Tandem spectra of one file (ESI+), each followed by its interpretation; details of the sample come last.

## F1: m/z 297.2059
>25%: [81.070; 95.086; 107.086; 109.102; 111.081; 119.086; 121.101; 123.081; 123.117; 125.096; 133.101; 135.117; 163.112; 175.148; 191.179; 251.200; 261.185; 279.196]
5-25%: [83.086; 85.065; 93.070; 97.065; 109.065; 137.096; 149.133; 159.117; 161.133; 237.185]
The ion is C17H29O4+. Estimated probability 0.97. Retention time: 8.9 min.
Assigned peaks: 81.070: C6H9+; 83.086: C6H11+; 85.065: C5H9O+; 93.070: C7H9+; 95.086: C7H11+; 97.065: C6H9O+; 107.086: C8H11+ (C9H18O4 lost); 109.065: C7H9O+ (C10H20O3 lost); 109.102: C8H13+ (C9H16O4 lost); 111.081: C7H11O+ (C10H18O3 lost); 119.086: C9H11+ (C8H18O4 lost); 123.117: C9H15+ (C8H14O4 lost); 125.096: C8H13O+ (C9H16O3 lost); 135.117: C10H15+ (C7H14O4 lost); 149.133: C11H17+ (C6H12O4 lost); 159.117: C12H15+ (C5H14O4 lost); 161.133: C12H17+ (C5H12O4 lost); 163.112: C11H15O+ (C6H14O3 lost); 175.148: C13H19+ (C4H10O4 lost); 191.179: C14H23+ (C3H6O4 lost); 237.185: C15H25O2+ (C2H4O2 lost); 251.200: C16H27O2+ (CH2O2 lost); 261.185: C17H25O2+ (2 H2O lost); 279.196: C17H27O3+ (H2O lost)

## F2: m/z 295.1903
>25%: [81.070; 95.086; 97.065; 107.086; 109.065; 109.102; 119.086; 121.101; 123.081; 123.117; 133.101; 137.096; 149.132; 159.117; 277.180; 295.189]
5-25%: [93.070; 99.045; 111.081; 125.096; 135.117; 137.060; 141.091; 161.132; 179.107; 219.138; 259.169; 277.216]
The ion is C17H27O4+. Estimated probability 0.99. Retention time: 8.9 min.
Assigned peaks: 81.070: C6H9+; 93.070: C7H9+; 95.086: C7H11+; 97.065: C6H9O+ (C11H18O3 lost); 99.045: C5H7O2+ (C12H20O2 lost); 107.086: C8H11+ (C9H16O4 lost); 109.065: C7H9O+ (C10H18O3 lost); 109.102: C8H13+ (C9H14O4 lost); 111.081: C7H11O+ (C10H16O3 lost); 119.086: C9H11+ (C8H16O4 lost); 123.117: C9H15+ (C8H12O4 lost); 125.096: C8H13O+ (C9H14O3 lost); 135.117: C10H15+ (C7H12O4 lost); 137.060: C8H9O2+ (C9H18O2 lost); 141.091: C8H13O2+ (C9H14O2 lost); 149.132: C11H17+ (C6H10O4 lost); 159.117: C12H15+ (C5H12O4 lost); 161.132: C12H17+ (C5H10O4 lost); 179.107: C11H15O2+ (C6H12O2 lost); 219.138: C14H19O2+ (C3H8O2 lost); 259.169: C17H23O2+ (2 H2O lost); 277.180: C17H25O3+ (H2O lost); 295.189: C17H27O4+ precursor

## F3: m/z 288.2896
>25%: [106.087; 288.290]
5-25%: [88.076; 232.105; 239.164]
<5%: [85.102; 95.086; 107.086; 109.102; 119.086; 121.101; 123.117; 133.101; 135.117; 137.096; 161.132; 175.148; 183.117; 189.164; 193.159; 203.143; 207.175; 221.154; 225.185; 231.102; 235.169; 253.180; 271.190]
The ion is C17H38NO2+. Estimated probability 0.96. Retention time: 8.9 min.
Assigned peaks: 85.102: C6H13+; 88.076: C4H10NO+; 95.086: C7H11+ (C10H27NO2 lost); 106.087: C4H12NO2+ (C13H26 lost); 107.086: C8H11+ (C9H27NO2 lost); 109.102: C8H13+ (C9H25NO2 lost); 123.117: C9H15+ (C8H23NO2 lost); 135.117: C10H15+ (C7H23NO2 lost); 288.290: C17H38NO2+ precursor
Chance of each structure for C17H34O2 [M+NH4]+: Methyl hexadecanoate, CCCCCCCCCCCCCCCC(=O)OC 30%; FA 17:0, CCCCCCCCCCCCCCCCC(=O)O 18%; not listed 52%

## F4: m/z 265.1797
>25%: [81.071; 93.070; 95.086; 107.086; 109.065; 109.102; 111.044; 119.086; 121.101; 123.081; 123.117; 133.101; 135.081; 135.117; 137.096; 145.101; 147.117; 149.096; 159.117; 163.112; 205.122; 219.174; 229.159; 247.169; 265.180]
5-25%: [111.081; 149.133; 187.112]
The ion is C16H25O3+. Estimated probability 0.98. Retention time: 8.9 min.
Assigned peaks: 81.071: C6H9+ (C10H16O3 lost); 93.070: C7H9+ (C9H16O3 lost); 95.086: C7H11+ (C9H14O3 lost); 107.086: C8H11+ (C8H14O3 lost); 109.065: C7H9O+ (C9H16O2 lost); 109.102: C8H13+ (C8H12O3 lost); 111.044: C6H7O2+ (C10H18O lost); 111.081: C7H11O+ (C9H14O2 lost); 119.086: C9H11+ (C7H14O3 lost); 123.117: C9H15+ (C7H10O3 lost); 135.117: C10H15+ (C6H10O3 lost); 147.117: C11H15+ (C5H10O3 lost); 149.133: C11H17+ (C5H8O3 lost); 159.117: C12H15+ (C4H10O3 lost); 163.112: C11H15O+ (C5H10O2 lost); 187.112: C13H15O+ (C3H10O2 lost); 205.122: C13H17O2+ (C3H8O lost); 219.174: C15H23O+ (CH2O2 lost); 229.159: C16H21O+ (2 H2O lost); 247.169: C16H23O2+ (H2O lost); 265.180: C16H25O3+ precursor

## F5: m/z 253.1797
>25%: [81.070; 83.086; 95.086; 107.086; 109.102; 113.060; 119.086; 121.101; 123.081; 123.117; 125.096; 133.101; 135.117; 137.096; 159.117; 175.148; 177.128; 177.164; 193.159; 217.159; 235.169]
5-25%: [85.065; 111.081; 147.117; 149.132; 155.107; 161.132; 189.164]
The ion is C15H25O3+. Estimated probability 1.00. Retention time: 9.0 min.
Assigned peaks: 81.070: C6H9+ (C9H16O3 lost); 83.086: C6H11+ (C9H14O3 lost); 85.065: C5H9O+ (C10H16O2 lost); 95.086: C7H11+ (C8H14O3 lost); 107.086: C8H11+ (C7H14O3 lost); 109.102: C8H13+ (C7H12O3 lost); 111.081: C7H11O+ (C8H14O2 lost); 113.060: C6H9O2+ (C9H16O lost); 119.086: C9H11+ (C6H14O3 lost); 123.117: C9H15+ (C6H10O3 lost); 125.096: C8H13O+ (C7H12O2 lost); 135.117: C10H15+ (C5H10O3 lost); 147.117: C11H15+ (C4H10O3 lost); 149.132: C11H17+ (C4H8O3 lost); 155.107: C9H15O2+ (C6H10O lost); 159.117: C12H15+ (C3H10O3 lost); 161.132: C12H17+ (C3H8O3 lost); 175.148: C13H19+ (C2H6O3 lost); 177.128: C12H17O+ (C3H8O2 lost); 177.164: C13H21+ (C2H4O3 lost); 189.164: C14H21+ (CH2O2 + H2O lost); 193.159: C13H21O+ (C2H4O2 lost); 217.159: C15H21O+ (2 H2O lost); 235.169: C15H23O2+ (H2O lost)

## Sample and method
Source given for the study: environmental samples
MS platform: Q Exactive
This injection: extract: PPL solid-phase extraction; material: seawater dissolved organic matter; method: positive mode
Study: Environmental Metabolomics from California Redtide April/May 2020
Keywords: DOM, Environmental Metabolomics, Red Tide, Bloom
